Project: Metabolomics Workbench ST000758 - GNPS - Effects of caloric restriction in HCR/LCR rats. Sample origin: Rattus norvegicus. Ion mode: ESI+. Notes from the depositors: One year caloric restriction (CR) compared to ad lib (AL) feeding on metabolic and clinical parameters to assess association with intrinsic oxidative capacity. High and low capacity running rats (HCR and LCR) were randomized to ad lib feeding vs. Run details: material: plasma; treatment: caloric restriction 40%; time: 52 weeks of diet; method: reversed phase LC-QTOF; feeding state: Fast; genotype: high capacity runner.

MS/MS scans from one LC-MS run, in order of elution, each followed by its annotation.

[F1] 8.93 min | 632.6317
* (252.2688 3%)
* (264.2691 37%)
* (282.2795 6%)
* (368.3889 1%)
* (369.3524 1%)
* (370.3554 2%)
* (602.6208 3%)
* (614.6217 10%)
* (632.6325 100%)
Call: Ion formula C42H82NO2+; adduct and structure open. Likely class: Sphingolipids. Confidence 1.00.
Peaks:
  m/z 252.2688 C17H34N+
  m/z 264.2691 C18H34N+
  m/z 282.2795 C18H36NO+
  m/z 602.6208 C41H80NO+
  m/z 614.6217 C42H80NO+
  m/z 632.6325 C42H82NO2+ (precursor)

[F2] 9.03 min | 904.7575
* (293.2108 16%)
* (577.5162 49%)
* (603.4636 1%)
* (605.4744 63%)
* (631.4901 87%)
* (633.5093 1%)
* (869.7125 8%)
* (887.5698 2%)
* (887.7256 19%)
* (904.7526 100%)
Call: Formula only (level 4): ion C55H102NO8+; adduct uncertain.
Peaks:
  m/z 293.2108 C18H29O3+
  m/z 577.5162 C37H69O4+
  m/z 605.4744 C37H65O6+
  m/z 631.4901 C39H67O6+
  m/z 904.7526 C55H102NO8+ (precursor)

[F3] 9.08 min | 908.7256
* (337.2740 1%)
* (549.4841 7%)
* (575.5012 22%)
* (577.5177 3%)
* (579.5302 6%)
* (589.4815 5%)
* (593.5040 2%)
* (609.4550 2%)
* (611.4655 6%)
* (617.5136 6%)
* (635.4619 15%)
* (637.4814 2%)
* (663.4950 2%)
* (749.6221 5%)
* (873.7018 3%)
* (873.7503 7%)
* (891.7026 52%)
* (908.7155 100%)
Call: Ion formula C55H99NNaO7+; adduct and structure open. This ion alone may not settle the call. Confidence 0.94.
Peaks:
  m/z 579.5302 C35H72NaO4+
  m/z 635.4619 C39H64NaO5+
  m/z 637.4814 C39H66NaO5+
  m/z 749.6221 C44H86NaO7+
  m/z 891.7026 C55H96NaO7+

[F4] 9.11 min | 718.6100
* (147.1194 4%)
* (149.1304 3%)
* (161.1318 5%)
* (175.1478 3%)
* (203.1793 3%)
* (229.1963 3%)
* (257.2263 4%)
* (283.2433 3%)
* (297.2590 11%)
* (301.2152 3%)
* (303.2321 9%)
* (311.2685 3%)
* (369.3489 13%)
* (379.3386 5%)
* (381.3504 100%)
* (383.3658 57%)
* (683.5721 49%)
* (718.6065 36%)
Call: C48H80NO3+; most likely C48H76O3 as [M+NH4]+. No structure assigned. Likely class: Steroids and steroid derivatives. Confidence 0.90.
Peaks:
  m/z 161.1318 C12H17+
  m/z 257.2263 C19H29+
  m/z 297.2590 C22H33+
  m/z 303.2321 C20H31O2+
  m/z 379.3386 C28H43+
  m/z 381.3504 C28H45+
  m/z 383.3658 C28H47+
  m/z 683.5721 C48H75O2+

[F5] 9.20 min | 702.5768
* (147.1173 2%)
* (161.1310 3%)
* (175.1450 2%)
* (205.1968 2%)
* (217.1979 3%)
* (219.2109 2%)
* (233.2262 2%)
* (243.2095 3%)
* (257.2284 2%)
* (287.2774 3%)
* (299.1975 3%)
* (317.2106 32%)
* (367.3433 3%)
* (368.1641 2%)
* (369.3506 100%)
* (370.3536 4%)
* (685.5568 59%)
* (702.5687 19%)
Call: Ion formula C45H77NNaO3+; adduct and structure open. This ion alone may not settle the call. Confidence 0.97.
Peaks:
  m/z 685.5568 C45H74NaO3+

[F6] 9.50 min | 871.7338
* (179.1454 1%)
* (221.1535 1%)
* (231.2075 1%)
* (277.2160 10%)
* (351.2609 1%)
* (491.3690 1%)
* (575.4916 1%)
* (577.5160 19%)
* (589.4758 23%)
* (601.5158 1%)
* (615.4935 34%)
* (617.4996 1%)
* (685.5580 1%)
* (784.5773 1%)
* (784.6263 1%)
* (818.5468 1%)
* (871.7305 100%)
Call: Not annotated.

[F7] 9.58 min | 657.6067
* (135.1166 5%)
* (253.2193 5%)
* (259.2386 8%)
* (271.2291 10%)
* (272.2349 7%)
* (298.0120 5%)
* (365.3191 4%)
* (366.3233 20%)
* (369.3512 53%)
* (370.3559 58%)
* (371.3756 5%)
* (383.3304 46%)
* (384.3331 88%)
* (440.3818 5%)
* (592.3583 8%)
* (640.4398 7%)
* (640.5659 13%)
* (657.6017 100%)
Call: No confident match or formula.

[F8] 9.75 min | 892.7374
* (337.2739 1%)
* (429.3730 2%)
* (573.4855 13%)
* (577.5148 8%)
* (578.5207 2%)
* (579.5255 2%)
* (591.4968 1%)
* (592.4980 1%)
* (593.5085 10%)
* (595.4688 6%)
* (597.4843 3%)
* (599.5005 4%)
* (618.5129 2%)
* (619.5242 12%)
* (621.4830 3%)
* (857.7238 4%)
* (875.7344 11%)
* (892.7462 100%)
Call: Ion formula C57H98NO6+; adduct and structure open. Likely class: Glycerolipids. Confidence 0.97.
Peaks:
  m/z 337.2739 C21H37O3+
  m/z 429.3730 C29H49O2+
  m/z 573.4855 C37H65O4+
  m/z 591.4968 C37H67O5+
  m/z 592.4980 C36H66NO5+
  m/z 595.4688 C39H63O4+
  m/z 597.4843 C39H65O4+
  m/z 599.5005 C39H67O4+
  m/z 618.5129 C38H68NO5+
  m/z 892.7462 C57H98NO6+ (precursor)

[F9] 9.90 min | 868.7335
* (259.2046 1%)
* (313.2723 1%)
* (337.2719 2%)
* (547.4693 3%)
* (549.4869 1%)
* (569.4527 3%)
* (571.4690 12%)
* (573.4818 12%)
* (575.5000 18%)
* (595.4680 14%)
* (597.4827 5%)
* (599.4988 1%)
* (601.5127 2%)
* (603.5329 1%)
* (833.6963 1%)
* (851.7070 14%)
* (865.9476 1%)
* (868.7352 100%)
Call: Ion formula C55H98NO6+; adduct and structure open. Likely class: Glycerolipids. Confidence 0.99.
Peaks:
  m/z 259.2046 C18H27O+
  m/z 313.2723 C19H37O3+
  m/z 337.2719 C21H37O3+
  m/z 547.4693 C35H63O4+
  m/z 549.4869 C35H65O4+
  m/z 569.4527 C37H61O4+
  m/z 571.4690 C37H63O4+
  m/z 575.5000 C37H67O4+
  m/z 595.4680 C39H63O4+
  m/z 603.5329 C39H71O4+
  m/z 833.6963 C55H93O5+
  m/z 851.7070 C55H95O6+
  m/z 868.7352 C55H98NO6+ (precursor)

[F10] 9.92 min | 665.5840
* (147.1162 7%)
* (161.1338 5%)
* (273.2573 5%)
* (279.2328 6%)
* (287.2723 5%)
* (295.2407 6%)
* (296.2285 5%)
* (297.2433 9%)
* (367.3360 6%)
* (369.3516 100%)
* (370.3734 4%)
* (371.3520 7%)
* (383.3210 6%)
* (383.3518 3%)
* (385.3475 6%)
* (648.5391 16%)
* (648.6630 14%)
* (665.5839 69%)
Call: Lipid CE 18:2;O (C45H76O3, [M+H]+); chains and positions are not fixed. Confidence 0.92.
Peaks:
  m/z 147.1162 C11H15+
  m/z 161.1338 C12H17+
  m/z 273.2573 C20H33+
  m/z 279.2328 C18H31O2+
  m/z 287.2723 C21H35+
  m/z 295.2407 C22H31+
  m/z 297.2433 C18H33O3+
  m/z 367.3360 C27H43+
  m/z 369.3516 C27H45+
  m/z 371.3520 C23H47O3+
  m/z 385.3475 C27H45O+
  m/z 665.5839 C45H77O3+ (precursor)

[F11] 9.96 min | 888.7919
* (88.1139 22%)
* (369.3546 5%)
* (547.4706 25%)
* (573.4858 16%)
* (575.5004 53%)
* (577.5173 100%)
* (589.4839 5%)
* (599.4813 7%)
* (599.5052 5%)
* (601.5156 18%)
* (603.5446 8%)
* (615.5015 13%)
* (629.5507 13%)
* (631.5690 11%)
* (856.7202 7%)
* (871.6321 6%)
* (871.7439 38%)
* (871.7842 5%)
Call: Ion formula C56H106NO6+; adduct and structure open. Confidence 0.91.
Peaks:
  m/z 369.3546 C27H45+
  m/z 547.4706 C35H63O4+
  m/z 573.4858 C37H65O4+
  m/z 575.5004 C37H67O4+
  m/z 577.5173 C37H69O4+
  m/z 589.4839 C37H65O5+
  m/z 601.5156 C39H69O4+
  m/z 629.5507 C41H73O4+
  m/z 631.5690 C41H75O4+
  m/z 871.7842 C56H103O6+

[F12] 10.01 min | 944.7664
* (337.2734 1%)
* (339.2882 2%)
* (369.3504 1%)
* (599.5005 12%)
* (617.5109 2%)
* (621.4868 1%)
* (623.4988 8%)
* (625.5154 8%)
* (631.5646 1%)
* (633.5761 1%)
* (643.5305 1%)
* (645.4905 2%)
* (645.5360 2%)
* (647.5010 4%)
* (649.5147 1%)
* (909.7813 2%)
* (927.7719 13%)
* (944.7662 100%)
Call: Ion formula C61H102NO6+; adduct and structure open. Likely class: Glycerolipids. Confidence 0.95.
Peaks:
  m/z 337.2734 C21H37O3+
  m/z 339.2882 C21H39O3+
  m/z 369.3504 C27H45+
  m/z 599.5005 C39H67O4+
  m/z 617.5109 C39H69O5+
  m/z 621.4868 C41H65O4+
  m/z 625.5154 C41H69O4+
  m/z 631.5646 C41H75O4+
  m/z 643.5305 C41H71O5+
  m/z 645.4905 C43H65O4+
  m/z 647.5010 C43H67O4+
  m/z 649.5147 C43H69O4+
  m/z 944.7662 C61H102NO6+ (precursor)

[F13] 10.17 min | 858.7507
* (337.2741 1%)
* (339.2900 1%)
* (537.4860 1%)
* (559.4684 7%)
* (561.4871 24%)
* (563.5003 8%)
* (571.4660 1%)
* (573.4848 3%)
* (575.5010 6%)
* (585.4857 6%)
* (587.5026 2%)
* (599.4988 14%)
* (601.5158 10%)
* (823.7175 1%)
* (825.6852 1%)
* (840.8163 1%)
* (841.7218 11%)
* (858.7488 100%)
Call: Ion formula C54H100NO6+; adduct and structure open. Likely class: Glycerolipids. Confidence 1.00.
Peaks:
  m/z 537.4860 C34H65O4+
  m/z 559.4684 C36H63O4+
  m/z 561.4871 C36H65O4+
  m/z 563.5003 C36H67O4+
  m/z 573.4848 C37H65O4+
  m/z 575.5010 C37H67O4+
  m/z 585.4857 C38H65O4+
  m/z 587.5026 C38H67O4+
  m/z 601.5158 C39H69O4+
  m/z 823.7175 C54H95O5+
  m/z 858.7488 C54H100NO6+ (precursor)

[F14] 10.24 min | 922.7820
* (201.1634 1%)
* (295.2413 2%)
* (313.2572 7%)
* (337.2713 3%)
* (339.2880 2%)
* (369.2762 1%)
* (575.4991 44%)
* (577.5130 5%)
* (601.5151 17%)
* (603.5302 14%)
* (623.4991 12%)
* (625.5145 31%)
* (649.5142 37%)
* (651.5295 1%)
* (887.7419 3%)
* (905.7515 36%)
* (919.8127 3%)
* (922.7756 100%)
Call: Formula only (level 4): ion C59H104NO6+; adduct uncertain.
Peaks:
  m/z 295.2413 C22H31+
  m/z 339.2880 C21H39O3+
  m/z 601.5151 C39H69O4+
  m/z 623.4991 C41H67O4+

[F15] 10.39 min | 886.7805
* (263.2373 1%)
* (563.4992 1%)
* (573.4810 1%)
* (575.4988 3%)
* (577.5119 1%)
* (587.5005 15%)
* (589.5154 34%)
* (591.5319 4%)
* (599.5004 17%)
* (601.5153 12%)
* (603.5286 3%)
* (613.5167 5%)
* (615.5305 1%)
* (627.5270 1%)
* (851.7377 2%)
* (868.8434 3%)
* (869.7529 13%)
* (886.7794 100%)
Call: Ion formula C56H104NO6+; adduct and structure open. Likely class: Glycerolipids. Confidence 1.00.
Peaks:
  m/z 587.5005 C38H67O4+
  m/z 589.5154 C38H69O4+
  m/z 591.5319 C38H71O4+
  m/z 599.5004 C39H67O4+
  m/z 601.5153 C39H69O4+
  m/z 613.5167 C40H69O4+
  m/z 886.7794 C56H104NO6+ (precursor)

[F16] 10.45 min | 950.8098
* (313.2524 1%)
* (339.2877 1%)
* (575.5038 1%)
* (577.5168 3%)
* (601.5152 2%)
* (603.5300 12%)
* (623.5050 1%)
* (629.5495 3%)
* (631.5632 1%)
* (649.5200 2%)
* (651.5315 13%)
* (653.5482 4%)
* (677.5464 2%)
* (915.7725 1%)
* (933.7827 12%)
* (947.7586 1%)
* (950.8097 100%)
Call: Ion formula C61H108NO6+; adduct and structure open. Likely class: Glycerolipids. Confidence 1.00.
Peaks:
  m/z 313.2524 C22H33O+
  m/z 339.2877 C21H39O3+
  m/z 575.5038 C37H67O4+
  m/z 577.5168 C37H69O4+
  m/z 601.5152 C39H69O4+
  m/z 623.5050 C41H67O4+
  m/z 629.5495 C41H73O4+
  m/z 631.5632 C41H75O4+
  m/z 649.5200 C43H69O4+
  m/z 651.5315 C43H71O4+
  m/z 653.5482 C43H73O4+
  m/z 677.5464 C45H73O4+
  m/z 950.8097 C61H108NO6+ (precursor)

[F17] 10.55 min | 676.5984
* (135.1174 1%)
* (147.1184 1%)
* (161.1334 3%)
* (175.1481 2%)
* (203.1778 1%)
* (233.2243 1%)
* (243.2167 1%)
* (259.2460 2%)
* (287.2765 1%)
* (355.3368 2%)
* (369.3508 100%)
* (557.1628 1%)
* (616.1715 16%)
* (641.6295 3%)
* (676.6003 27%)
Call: Level 3: CE 19:4 | C46H74O2 | [M+NH4]+.
Peaks:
  m/z 369.3508 C27H45+
  m/z 676.6003 C46H78NO2+ (precursor)

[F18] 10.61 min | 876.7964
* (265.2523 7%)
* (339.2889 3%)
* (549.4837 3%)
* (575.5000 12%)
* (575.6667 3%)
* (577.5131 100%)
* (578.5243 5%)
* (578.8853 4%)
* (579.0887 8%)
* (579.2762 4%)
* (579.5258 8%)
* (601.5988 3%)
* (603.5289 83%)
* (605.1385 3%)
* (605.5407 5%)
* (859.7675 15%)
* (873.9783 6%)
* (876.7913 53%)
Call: Precursor ion composition C55H106NO6+; no structure assigned.
Peaks:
  m/z 265.2523 C18H33O+
  m/z 575.5000 C37H67O4+

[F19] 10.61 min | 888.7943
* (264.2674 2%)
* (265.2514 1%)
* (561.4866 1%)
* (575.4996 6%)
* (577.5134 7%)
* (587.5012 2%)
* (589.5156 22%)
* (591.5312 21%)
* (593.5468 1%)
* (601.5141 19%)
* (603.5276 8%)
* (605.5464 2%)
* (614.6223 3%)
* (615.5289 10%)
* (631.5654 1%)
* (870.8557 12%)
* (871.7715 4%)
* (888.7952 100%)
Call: Ion formula C56H106NO6+; adduct and structure open. Likely class: Glycerolipids. Confidence 1.00.
Peaks:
  m/z 264.2674 C18H34N+
  m/z 265.2514 C18H33O+
  m/z 561.4866 C36H65O4+
  m/z 575.4996 C37H67O4+
  m/z 587.5012 C38H67O4+
  m/z 589.5156 C38H69O4+
  m/z 591.5312 C38H71O4+
  m/z 593.5468 C38H73O4+
  m/z 605.5464 C39H73O4+
  m/z 614.6223 C42H80NO+
  m/z 631.5654 C41H75O4+
  m/z 871.7715 C56H103O6+
  m/z 888.7952 C56H106NO6+ (precursor)

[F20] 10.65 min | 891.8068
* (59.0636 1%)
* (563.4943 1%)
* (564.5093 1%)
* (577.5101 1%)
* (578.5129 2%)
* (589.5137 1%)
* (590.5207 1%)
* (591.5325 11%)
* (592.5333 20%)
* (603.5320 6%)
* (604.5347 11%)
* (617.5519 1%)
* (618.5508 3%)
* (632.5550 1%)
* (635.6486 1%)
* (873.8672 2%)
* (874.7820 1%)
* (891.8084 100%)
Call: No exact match. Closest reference: TG 51:2 ([M+NH4]+ 862.7858), shifted by +29.0265 (+CH3N). That gives C55H103NO6 ([M+NH4]+). The scaffold is a hypothesis.
Peaks:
  m/z 589.5137 C33H69N2O6+
  m/z 590.5207 C37H68NO4+
  m/z 592.5333 C37H70NO4+
  m/z 604.5347 C38H70NO4+
  m/z 618.5508 C39H72NO4+
  m/z 874.7820 C55H104NO6+
  m/z 891.8084 C55H107N2O6+ (precursor)
